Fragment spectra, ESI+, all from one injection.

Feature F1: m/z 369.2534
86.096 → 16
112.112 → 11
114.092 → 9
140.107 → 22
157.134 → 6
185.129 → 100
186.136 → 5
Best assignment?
The ion is C18H33N4O4+. Class: Carboxylic acids and derivatives. Eluted at 1.8 min.
Peak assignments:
- 86.096 C5H12N+
- 112.112 C7H14N+
- 114.092 C6H12NO+
- 140.107 C8H14NO+
- 157.134 C8H17N2O+
- 185.129 C9H17N2O2+

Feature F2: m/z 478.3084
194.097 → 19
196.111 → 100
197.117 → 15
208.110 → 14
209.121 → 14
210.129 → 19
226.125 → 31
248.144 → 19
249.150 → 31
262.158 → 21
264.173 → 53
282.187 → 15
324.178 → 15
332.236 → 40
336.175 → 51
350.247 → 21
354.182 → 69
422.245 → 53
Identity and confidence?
C29H40N3O3+; most likely C29H39N3O3 as [M+H]+. No structure assigned. Eluted at 3.5 min.
Peak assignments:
- 194.097 C14H12N+
- 196.111 C14H14N+
- 210.129 C15H16N+
- 226.125 C15H16NO+
- 248.144 C18H18N+
- 249.150 C15H21O3+
- 282.187 C19H24NO+
- 336.175 C20H22N3O2+
- 354.182 C20H24N3O3+
- 422.245 C25H32N3O3+ (loss of C4H8)

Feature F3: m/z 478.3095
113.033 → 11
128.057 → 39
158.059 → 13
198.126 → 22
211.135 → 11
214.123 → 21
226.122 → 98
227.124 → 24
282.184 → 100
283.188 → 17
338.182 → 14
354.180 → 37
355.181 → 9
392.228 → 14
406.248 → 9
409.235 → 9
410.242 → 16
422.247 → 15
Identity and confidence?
C29H40N3O3+; most likely C29H39N3O3 as [M+H]+. No structure assigned. Eluted at 4.1 min.
Ranked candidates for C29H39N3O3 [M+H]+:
- C=CC(C)(C)c1[nH]c2c(CC=C(C)C)c(CC=C(C)C)ccc2c1C(O)C1NC(=O)C(C)NC1=O 6%
- 29-hydroxyechinulin, C=CC(C)(C)c1[nH]c2c(CC=C(C)CO)cc(CC=C(C)C)cc2c1CC1NC(=O)C(C)NC1=O 4%
- something else 90%
Peak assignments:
- 113.033 C4H5N2O2+
- 158.059 C10H8NO+
- 198.126 C14H16N+
- 211.135 C12H19O3+
- 214.123 C14H16NO+
- 226.122 C15H16NO+
- 354.180 C20H24N3O3+
- 406.248 C25H32N3O2+ (loss of C4H8O)
- 410.242 C24H32N3O3+ (loss of C5H8)
- 422.247 C25H32N3O3+ (loss of C4H8)

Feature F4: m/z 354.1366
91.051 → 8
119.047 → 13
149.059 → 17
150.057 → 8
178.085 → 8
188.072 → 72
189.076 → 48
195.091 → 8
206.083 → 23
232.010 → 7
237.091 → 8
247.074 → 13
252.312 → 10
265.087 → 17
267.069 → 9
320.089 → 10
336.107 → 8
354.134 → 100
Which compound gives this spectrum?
The ion is C20H20NO5+. Eluted at 4.6 min.
Peak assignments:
- 119.047 C8H7O+
- 149.059 C9H9O2+
- 178.085 C10H12NO2+
- 188.072 C11H10NO2+
- 189.076 C8H13O5+
- 206.083 C11H12NO3+
- 237.091 C16H13O2+
- 247.074 C17H11O2+
- 265.087 C17H13O3+ (loss of C3H7NO2)
- 320.089 C19H14NO4+ (loss of CH6O)
- 354.134 precursor

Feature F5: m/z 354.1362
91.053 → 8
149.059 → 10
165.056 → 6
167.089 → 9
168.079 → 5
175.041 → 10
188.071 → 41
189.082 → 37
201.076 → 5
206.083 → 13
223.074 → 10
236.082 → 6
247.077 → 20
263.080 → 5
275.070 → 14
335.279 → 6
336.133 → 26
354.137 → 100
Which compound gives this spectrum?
The ion is C20H20NO5+. Eluted at 4.7 min.
Peak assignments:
- 91.053 C7H7+
- 149.059 C9H9O2+
- 165.056 C9H9O3+
- 168.079 C12H10N+
- 175.041 C10H7O3+
- 188.071 C11H10NO2+
- 201.076 C9H13O5+
- 206.083 C11H12NO3+
- 223.074 C15H11O2+
- 247.077 C17H11O2+
- 275.070 C18H11O3+ (loss of C2H9NO2)
- 354.137 precursor

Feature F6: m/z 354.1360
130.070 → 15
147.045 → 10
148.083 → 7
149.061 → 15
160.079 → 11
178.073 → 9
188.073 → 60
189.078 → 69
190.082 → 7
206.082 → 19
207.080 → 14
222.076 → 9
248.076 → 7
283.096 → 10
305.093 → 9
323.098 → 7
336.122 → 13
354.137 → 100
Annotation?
The ion is C20H20NO5+. Eluted at 4.8 min.
Peak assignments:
- 147.045 C9H7O2+
- 149.061 C9H9O2+
- 178.073 C6H12NO5+
- 188.073 C11H10NO2+
- 189.078 C8H13O5+
- 206.082 C11H12NO3+
- 207.080 C15H11O+
- 222.076 C11H12NO4+
- 283.096 C17H15O4+ (loss of C3H5NO)
- 336.122 C20H18NO4+ (loss of H2O)
- 354.137 precursor

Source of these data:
Acquired on: Maxis II HD Bruker q-TOF
Material: 3-methyl-6-(2-methylpropyl)piperazine-2,5-dione
Run type: standard
Study: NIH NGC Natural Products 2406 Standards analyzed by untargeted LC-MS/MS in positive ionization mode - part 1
